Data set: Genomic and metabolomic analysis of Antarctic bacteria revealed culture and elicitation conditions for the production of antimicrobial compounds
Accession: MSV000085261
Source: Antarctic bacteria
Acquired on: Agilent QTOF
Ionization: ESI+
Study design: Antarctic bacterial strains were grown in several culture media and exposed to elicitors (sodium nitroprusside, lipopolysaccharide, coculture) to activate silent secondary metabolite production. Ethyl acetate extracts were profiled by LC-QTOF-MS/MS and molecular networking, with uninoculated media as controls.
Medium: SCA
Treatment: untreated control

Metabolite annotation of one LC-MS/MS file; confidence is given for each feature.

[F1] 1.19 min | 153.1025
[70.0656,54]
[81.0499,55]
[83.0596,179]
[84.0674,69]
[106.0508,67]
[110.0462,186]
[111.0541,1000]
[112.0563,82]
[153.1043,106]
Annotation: Likely formula C8H12N2O ([M+H]+, ion C8H13N2O+). Estimated probability 0.96.
Peak formulas, by exact mass: 111.0541 = C5H7N2O+ (C3H6 lost) | 83.0596 = C4H7N2+ (C4H6O lost) | 70.0656 = C4H8N+ (C4H5NO lost)
Ranked candidates for C8H12N2O [M+H]+: 3-(2-methylpropyl)-1H-pyrazin-2-one, CC(C)Cc1ncc[nH]c1=O (13%) | none of these (87%)

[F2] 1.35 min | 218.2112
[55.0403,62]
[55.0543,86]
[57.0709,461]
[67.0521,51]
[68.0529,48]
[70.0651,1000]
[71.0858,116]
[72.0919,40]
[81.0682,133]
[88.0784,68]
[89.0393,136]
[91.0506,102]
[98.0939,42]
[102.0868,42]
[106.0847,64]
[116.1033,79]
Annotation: Likely formula C12H27NO2 ([M+H]+, ion C12H28NO2+). Estimated probability 0.96.
Peak formulas, by exact mass: 106.0847 = C4H12NO2+ | 81.0682 = C6H9+ | 71.0858 = C5H11+ | 70.0651 = C4H8N+ | 57.0709 = C4H9+ | 55.0543 = C4H7+
Ranked candidates: 2-[2-hydroxyethyl(octyl)amino]ethanol, CCCCCCCCN(CCO)CCO as [M+H]+ (34%) | Dodecanoic acid, CCCCCCCCCCCC(=O)O as [M+NH4]+ (14%) | none of these (52%)

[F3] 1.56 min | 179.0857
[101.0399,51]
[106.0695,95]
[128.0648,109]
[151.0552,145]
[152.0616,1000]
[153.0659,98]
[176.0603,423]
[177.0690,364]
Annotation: The ion is C14H11+. Estimated probability 1.00.
Peak formulas, by exact mass: 151.0552 = C12H7+ (C2H4 lost)

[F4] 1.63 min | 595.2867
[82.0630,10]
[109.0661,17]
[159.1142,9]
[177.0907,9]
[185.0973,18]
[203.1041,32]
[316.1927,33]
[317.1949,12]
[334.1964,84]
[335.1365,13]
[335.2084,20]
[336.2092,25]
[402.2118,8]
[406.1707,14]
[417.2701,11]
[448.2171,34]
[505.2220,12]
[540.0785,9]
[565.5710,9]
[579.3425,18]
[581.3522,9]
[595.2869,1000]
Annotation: Likely formula C33H40N4O5 ([M+Na]+, ion C33H40N4NaO5+). Class: Polypeptides. Another ion of the same compound would help confirm this. Estimated probability 0.93.
Peak formulas, by exact mass: 595.2869 = C33H40N4NaO5+ (precursor) | 402.2118 = C23H29N3NaO2+ | 336.2092 = C21H26N3O+ | 334.1964 = C17H29NNaO4+ | 185.0973 = C13H13O+ | 177.0907 = C11H13O2+ | 82.0630 = C3H9NNa+

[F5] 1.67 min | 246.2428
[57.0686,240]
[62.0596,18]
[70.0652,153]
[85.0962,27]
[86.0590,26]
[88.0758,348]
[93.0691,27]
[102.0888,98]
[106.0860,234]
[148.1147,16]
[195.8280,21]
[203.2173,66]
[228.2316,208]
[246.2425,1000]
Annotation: The ion is C14H32NO2+. Estimated probability 1.00.
Peak formulas, by exact mass: 246.2425 = C14H32NO2+ (precursor) | 228.2316 = C14H30NO+ (H2O lost) | 93.0691 = C7H9+ | 57.0686 = C4H9+
